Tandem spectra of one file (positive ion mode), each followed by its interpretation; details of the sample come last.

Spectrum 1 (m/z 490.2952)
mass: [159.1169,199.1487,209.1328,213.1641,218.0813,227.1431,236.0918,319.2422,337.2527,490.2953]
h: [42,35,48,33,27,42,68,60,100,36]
Ion formula probably C31H40NO4+. Another ion of the same compound would help confirm this. tR 4.4 min.
Peak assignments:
- 490.2953 precursor
- 337.2527 C24H33O+ (loss of C7H7NO3)
- 319.2422 C24H31+ (loss of C7H9NO4)
- 236.0918 C12H14NO4+
- 227.1431 C16H19O+
- 218.0813 C12H12NO3+
- 213.1641 C16H21+
- 209.1328 C16H17+
- 199.1487 C15H19+
- 159.1169 C12H15+

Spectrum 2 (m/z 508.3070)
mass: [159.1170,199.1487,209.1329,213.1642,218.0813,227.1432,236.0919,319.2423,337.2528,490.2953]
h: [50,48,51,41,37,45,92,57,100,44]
The ion is C31H42NO5+. Likely class: Steroids and steroid derivatives. tR 4.5 min.
Peak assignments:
- 490.2953 C31H40NO4+ (loss of H2O)
- 337.2528 C24H33O+ (loss of C7H9NO4)
- 319.2423 C24H31+ (loss of C7H11NO5)
- 236.0919 C12H14NO4+
- 227.1432 C16H19O+
- 218.0813 C12H12NO3+
- 213.1642 C16H21+
- 209.1329 C16H17+
- 199.1487 C15H19+
- 159.1170 C12H15+

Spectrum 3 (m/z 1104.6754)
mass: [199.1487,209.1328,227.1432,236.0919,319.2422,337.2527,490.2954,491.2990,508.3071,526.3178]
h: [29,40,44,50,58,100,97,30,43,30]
The ion is C62H94N3O14+. Another ion of the same compound would help confirm this. tR 4.5 min.
Peak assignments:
- 508.3071 C31H42NO5+
- 490.2954 C31H40NO4+
- 337.2527 C24H33O+
- 319.2422 C24H31+
- 236.0919 C12H14NO4+
- 227.1432 C16H19O+
- 209.1328 C16H17+
- 199.1487 C15H19+

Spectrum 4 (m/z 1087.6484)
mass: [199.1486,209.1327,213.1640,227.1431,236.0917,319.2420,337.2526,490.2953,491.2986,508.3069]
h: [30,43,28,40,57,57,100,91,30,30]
The ion is C62H91N2O14+. tR 4.5 min.
Structure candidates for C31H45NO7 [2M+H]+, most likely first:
- CC(CCC(=O)Nc1ccc(O)c(C(=O)O)c1)C1CCC2C3C(O)CC4CC(O)CCC4(C)C3CC(O)C12C (in silico): 14%
- none of these: 86%
Peak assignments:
- 508.3069 C31H42NO5+
- 490.2953 C31H40NO4+
- 337.2526 C24H33O+
- 319.2420 C24H31+
- 236.0917 C12H14NO4+
- 227.1431 C16H19O+
- 213.1640 C16H21+
- 209.1327 C16H17+
- 199.1486 C15H19+

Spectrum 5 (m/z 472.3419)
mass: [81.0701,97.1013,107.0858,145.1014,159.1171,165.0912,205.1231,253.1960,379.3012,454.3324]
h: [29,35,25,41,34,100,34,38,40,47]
The ion is C29H46NO4+. Likely class: Steroids and steroid derivatives. tR 4.5 min.
Peak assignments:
- 454.3324 C29H44NO3+ (loss of H2O)
- 379.3012 C27H39O+ (loss of C2H7NO3)
- 253.1960 C19H25+
- 205.1231 C13H17O2+
- 165.0912 C10H13O2+
- 159.1171 C12H15+
- 145.1014 C11H13+
- 107.0858 C8H11+
- 97.1013 C7H13+
- 81.0701 C6H9+

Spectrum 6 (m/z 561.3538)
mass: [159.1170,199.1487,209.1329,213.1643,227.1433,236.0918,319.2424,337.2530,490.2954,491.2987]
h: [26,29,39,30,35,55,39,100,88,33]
Likely formula C31H45NO7 ([M+NH4]+, ion C31H49N2O7+). tR 4.5 min.
Structure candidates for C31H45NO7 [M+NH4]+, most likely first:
- CC(CCC(=O)Nc1ccc(O)c(C(=O)O)c1)C1CCC2C3C(O)CC4CC(O)CCC4(C)C3CC(O)C12C (in silico): 15%
- none of these: 85%
Peak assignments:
- 490.2954 C31H40NO4+ (loss of H9NO3)
- 337.2530 C24H33O+
- 319.2424 C24H31+
- 236.0918 C12H14NO4+
- 227.1433 C16H19O+
- 213.1643 C16H21+
- 209.1329 C16H17+
- 199.1487 C15H19+
- 159.1170 C12H15+

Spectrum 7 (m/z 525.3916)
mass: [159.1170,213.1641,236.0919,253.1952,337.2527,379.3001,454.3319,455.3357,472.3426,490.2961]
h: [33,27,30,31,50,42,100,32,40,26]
Likely formula C29H49NO6 ([M+NH4]+, ion C29H53N2O6+). tR 4.5 min.
Peak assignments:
- 472.3426 C29H46NO4+ (loss of 2 H2O + NH3)
- 454.3319 C29H44NO3+ (loss of H9NO3)
- 379.3001 C27H39O+ (loss of C2H14N2O5)
- 253.1952 C19H25+
- 236.0919 C12H14NO4+
- 213.1641 C16H21+
- 159.1170 C12H15+

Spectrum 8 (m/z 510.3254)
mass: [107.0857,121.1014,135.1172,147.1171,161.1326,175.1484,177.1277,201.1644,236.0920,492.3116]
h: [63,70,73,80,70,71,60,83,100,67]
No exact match. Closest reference: Taurochenodeoxycholic acid, CC(CCC(=O)NCCS(=O)(=O)O)C1CCC2C3C(O)CC4CC(O)CCC4(C)C3CCC12C ([M+H-H2O]+ 482.2935), shifted by +28.0313 (+C2H4). Ion formula C28H48NO5S+. The formula is firmer than the structure. tR 4.6 min.
Peak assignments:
- 236.0920 C12H14NO4+
- 201.1644 C15H21+
- 177.1277 C12H17O+
- 175.1484 C13H19+
- 161.1326 C12H17+
- 147.1171 C11H15+
- 135.1172 C10H15+
- 121.1014 C9H13+
- 107.0857 C8H11+

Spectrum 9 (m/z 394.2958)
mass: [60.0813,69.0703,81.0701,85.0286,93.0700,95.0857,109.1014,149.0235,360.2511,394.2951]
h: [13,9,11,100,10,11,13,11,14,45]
The ion is C23H40NO4+. tR 4.7 min.
Peak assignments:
- 394.2951 precursor
- 149.0235 C8H5O3+
- 109.1014 C8H13+
- 95.0857 C7H11+
- 93.0700 C7H9+
- 85.0286 C4H5O2+
- 81.0701 C6H9+
- 69.0703 C5H9+
- 60.0813 C3H10N+

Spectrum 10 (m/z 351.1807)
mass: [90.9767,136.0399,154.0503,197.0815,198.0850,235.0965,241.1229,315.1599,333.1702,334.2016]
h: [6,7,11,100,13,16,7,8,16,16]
Likely formula C19H26O6 ([M+H]+, ion C19H27O6+). tR 4.7 min.
Peak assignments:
- 333.1702 C19H25O5+ (loss of H2O)
- 315.1599 C19H23O4+ (loss of 2 H2O)
- 241.1229 C16H17O2+ (loss of C3H10O4)
- 235.0965 C13H15O4+ (loss of C6H12O2)
- 197.0815 C10H13O4+ (loss of C9H14O2)

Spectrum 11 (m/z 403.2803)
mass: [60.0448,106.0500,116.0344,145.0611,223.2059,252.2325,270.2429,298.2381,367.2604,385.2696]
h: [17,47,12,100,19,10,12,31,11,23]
Likely formula C20H38N2O6 ([M+H]+, ion C20H39N2O6+). tR 4.9 min.
Structure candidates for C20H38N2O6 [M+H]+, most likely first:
- CC(C)CCCCCCCCCC(O)CC(=O)NCC(=O)NC(CO)C(=O)O (in silico): 12%
- CCCCCCCCCCCCC(O)CC(=O)NCC(=O)NC(CO)C(=O)O (in silico): 6%
- none of these: 82%
Peak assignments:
- 385.2696 C20H37N2O5+ (loss of H2O)
- 367.2604 C20H35N2O4+ (loss of 2 H2O)
- 298.2381 C17H32NO3+ (loss of C3H7NO3)
- 270.2429 C16H32NO2+ (loss of C4H7NO4)
- 252.2325 C16H30NO+ (loss of C4H9NO5)
- 223.2059 C15H27O+ (loss of C5H12N2O5)
- 145.0611 C5H9N2O3+
- 116.0344 C4H6NO3+
- 106.0500 C3H8NO3+
- 60.0448 C2H6NO+

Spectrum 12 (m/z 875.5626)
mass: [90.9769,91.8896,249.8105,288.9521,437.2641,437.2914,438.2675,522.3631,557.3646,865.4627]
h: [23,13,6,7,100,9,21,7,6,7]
Unknown. tR 4.9 min.

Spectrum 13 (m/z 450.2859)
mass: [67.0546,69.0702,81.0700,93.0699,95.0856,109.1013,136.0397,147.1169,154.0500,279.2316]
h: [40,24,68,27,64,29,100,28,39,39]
The ion is C25H40NO6+. tR 4.9 min.
Peak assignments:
- 279.2316 C18H31O2+ (loss of C7H9NO4)
- 154.0500 C7H8NO3+
- 147.1169 C11H15+
- 136.0397 C7H6NO2+
- 109.1013 C8H13+
- 95.0856 C7H11+
- 93.0699 C7H9+
- 81.0700 C6H9+
- 69.0702 C5H9+
- 67.0546 C5H7+

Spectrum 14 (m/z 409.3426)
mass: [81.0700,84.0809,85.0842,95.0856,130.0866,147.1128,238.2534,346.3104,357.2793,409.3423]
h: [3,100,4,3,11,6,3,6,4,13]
Likely formula C24H44N2O3 ([M+H]+, ion C24H45N2O3+). tR 4.9 min.
Peak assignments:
- 409.3423 precursor
- 346.3104 C23H40NO+ (loss of CH5NO2)
- 147.1128 C6H15N2O2+
- 130.0866 C6H12NO2+
- 84.0809 C5H10N+

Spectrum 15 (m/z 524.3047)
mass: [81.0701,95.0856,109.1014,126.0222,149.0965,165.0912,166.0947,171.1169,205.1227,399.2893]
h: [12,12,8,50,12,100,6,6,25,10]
The ion is C28H46NO6S+. tR 4.9 min.
Peak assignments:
- 399.2893 C26H39O3+ (loss of C2H7NO3S)
- 205.1227 C13H17O2+
- 171.1169 C13H15+
- 165.0912 C10H13O2+
- 149.0965 C10H13O+
- 126.0222 C2H8NO3S+
- 109.1014 C8H13+
- 95.0856 C7H11+
- 81.0701 C6H9+

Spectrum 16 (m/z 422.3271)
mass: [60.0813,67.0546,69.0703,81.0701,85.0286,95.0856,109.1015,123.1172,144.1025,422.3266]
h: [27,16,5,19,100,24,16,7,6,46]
acylcarnitine; CAR 18:3; C25H43NO4; [M+H]+. tR 4.9 min.
Peak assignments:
- 422.3266 precursor
- 144.1025 C7H14NO2+
- 123.1172 C9H15+
- 109.1015 C8H13+
- 95.0856 C7H11+
- 85.0286 C4H5O2+
- 81.0701 C6H9+
- 69.0703 C5H9+
- 67.0546 C5H7+
- 60.0813 C3H10N+

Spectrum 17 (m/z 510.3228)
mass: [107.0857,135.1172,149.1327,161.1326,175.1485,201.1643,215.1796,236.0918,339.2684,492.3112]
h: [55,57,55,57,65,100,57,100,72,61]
Ion formula probably C31H44NO5+. tR 5.0 min.
Peak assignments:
- 492.3112 C31H42NO4+ (loss of H2O)
- 339.2684 C24H35O+ (loss of C7H9NO4)
- 236.0918 C12H14NO4+
- 215.1796 C16H23+
- 201.1643 C15H21+
- 175.1485 C13H19+
- 161.1326 C12H17+
- 149.1327 C11H17+
- 135.1172 C10H15+
- 107.0857 C8H11+

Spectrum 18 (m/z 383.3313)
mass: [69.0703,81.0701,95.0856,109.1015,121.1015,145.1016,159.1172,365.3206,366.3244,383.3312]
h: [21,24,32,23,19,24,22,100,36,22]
The ion is C27H43O+. Likely class: Steroids and steroid derivatives. tR 5.0 min.
Structure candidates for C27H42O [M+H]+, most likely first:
- CC(C)=CCCC(C)C1CCC2C3=CCC4CC(=O)CCC4(C)C3CCC21C: 30%
- 24-Dehydroprevitamin D3, CC(C)=CCCC(C)C1CCC2C(C=CC3=C(C)CCC(O)C3)=CCCC21C: 5%
- none of these: 65%
Peak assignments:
- 383.3312 precursor
- 365.3206 C27H41+ (loss of H2O)
- 159.1172 C12H15+
- 145.1016 C11H13+
- 121.1015 C9H13+
- 109.1015 C8H13+
- 95.0856 C7H11+
- 81.0701 C6H9+
- 69.0703 C5H9+

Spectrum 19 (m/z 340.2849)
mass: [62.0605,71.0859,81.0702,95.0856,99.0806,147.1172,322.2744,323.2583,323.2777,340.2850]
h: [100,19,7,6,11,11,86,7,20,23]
The ion is C20H38NO3+. tR 5.0 min.
Peak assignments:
- 340.2850 precursor
- 323.2583 C20H35O3+ (loss of NH3)
- 322.2744 C20H36NO2+ (loss of H2O)
- 147.1172 C11H15+ (loss of C9H23NO3)
- 99.0806 C6H11O+
- 95.0856 C7H11+
- 81.0702 C6H9+
- 71.0859 C5H11+
- 62.0605 C2H8NO+

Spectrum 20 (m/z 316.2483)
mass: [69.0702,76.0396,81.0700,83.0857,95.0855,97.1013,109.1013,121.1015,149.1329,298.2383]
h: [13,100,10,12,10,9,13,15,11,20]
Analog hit: 3-hydroxyundecanoyl glycine | CCCCCCCCC(O)CC(=O)NCC(=O)O | [M+H]+ | delta +56.0626 | +C4H8. Formula C17H33NO4, [M+H]+. Likely change: C4H8 more (longer chain). The link is tentative. tR 5.2 min.
Peak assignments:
- 298.2383 C17H32NO3+ (loss of H2O)
- 149.1329 C11H17+ (loss of C6H17NO4)
- 121.1015 C9H13+ (loss of C8H21NO4)
- 109.1013 C8H13+
- 97.1013 C7H13+
- 95.0855 C7H11+
- 83.0857 C6H11+
- 81.0700 C6H9+
- 76.0396 C2H6NO2+
- 69.0702 C5H9+

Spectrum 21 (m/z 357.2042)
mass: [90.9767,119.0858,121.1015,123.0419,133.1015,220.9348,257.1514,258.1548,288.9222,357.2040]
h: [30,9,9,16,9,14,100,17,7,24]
Likely formula C20H30O4 ([M+Na]+, ion C20H30NaO4+). tR 5.4 min.
Structure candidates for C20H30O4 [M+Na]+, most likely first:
- Crispanone, CC=C(C)C(=O)OC1C=C(C)CCC2(O)C(C(C)C)CC(=O)C12C: 12%
- CC=C(C)C(=O)OC1C=C(C(=O)O)CCC=C(C)CCCC1(C)C: 12%
- Lapidine, CC=C(C)C(=O)OC1CC(C)=CC(=O)C2(C)CCC(O)(C(C)C)C12: 5%
- none of these: 71%
Peak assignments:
- 357.2040 precursor
- 257.1514 C15H22NaO2+ (loss of C5H8O2)
- 133.1015 C10H13+
- 123.0419 C5H8NaO2+
- 121.1015 C9H13+
- 119.0858 C9H11+

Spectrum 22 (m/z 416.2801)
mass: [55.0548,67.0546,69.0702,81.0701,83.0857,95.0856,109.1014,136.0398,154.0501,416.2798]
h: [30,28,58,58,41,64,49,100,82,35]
The ion is C25H38NO4+. tR 5.6 min.
Peak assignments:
- 416.2798 precursor
- 154.0501 C7H8NO3+
- 136.0398 C7H6NO2+
- 109.1014 C8H13+
- 95.0856 C7H11+
- 83.0857 C6H11+
- 81.0701 C6H9+
- 69.0702 C5H9+
- 67.0546 C5H7+
- 55.0548 C4H7+

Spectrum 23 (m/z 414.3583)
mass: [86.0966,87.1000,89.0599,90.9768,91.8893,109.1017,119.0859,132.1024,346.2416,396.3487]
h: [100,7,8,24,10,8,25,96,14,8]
The ion is C24H48NO4+. tR 6.0 min.
Peak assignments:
- 396.3487 C24H46NO3+ (loss of H2O)
- 132.1024 C6H14NO2+
- 119.0859 C9H11+
- 109.1017 C8H13+
- 86.0966 C5H12N+

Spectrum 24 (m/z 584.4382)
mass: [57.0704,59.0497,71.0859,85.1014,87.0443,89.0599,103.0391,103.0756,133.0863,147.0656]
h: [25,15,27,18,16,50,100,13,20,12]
Likely formula C29H58O10 ([M+NH4]+, ion C29H62NO10+). Likely class: Carboxylic acids and derivatives. tR 6.3 min.
Structure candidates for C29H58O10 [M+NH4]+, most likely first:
- CCCCCCCCCCCCCOCCOCCOCCOCCOCCOCCOCCOCC(=O)O: 21%
- CCCCCCCCCCCCOCCOCCOCCOCCOCCOCCOCCOCC(=O)OC: 3%
- none of these: 76%
Peak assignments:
- 147.0656 C6H11O4+
- 133.0863 C6H13O3+
- 103.0756 C5H11O2+
- 103.0391 C4H7O3+
- 89.0599 C4H9O2+
- 87.0443 C4H7O2+
- 85.1014 C6H13+
- 71.0859 C5H11+
- 59.0497 C3H7O+
- 57.0704 C4H9+

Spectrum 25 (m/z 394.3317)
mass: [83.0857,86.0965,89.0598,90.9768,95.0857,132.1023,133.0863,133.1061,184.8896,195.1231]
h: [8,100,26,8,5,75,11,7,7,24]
Likely formula C24H43NO3 ([M+H]+, ion C24H44NO3+). tR 6.7 min.
Peak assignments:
- 132.1023 C6H14NO2+
- 95.0857 C7H11+
- 86.0965 C5H12N+
- 83.0857 C6H11+

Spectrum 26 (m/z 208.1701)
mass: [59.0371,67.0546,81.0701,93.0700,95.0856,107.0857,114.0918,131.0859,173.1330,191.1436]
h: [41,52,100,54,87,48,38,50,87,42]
Ion formula probably C13H22NO+. tR 6.9 min.
Peak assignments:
- 191.1436 C13H19O+ (loss of NH3)
- 173.1330 C13H17+ (loss of H2O + NH3)
- 131.0859 C10H11+ (loss of C3H11NO)
- 114.0918 C6H12NO+ (loss of C7H10)
- 107.0857 C8H11+ (loss of C5H11NO)
- 95.0856 C7H11+ (loss of C6H11NO)
- 93.0700 C7H9+ (loss of C6H13NO)
- 81.0701 C6H9+ (loss of C7H13NO)
- 67.0546 C5H7+ (loss of C8H15NO)

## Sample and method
Species: Homo sapiens
MS platform: Q Exactive
Preparation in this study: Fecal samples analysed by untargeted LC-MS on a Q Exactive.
Clinical group: inflammatory bowel disease
Material: feces
Title: IBD Stool Samples Metabolomics
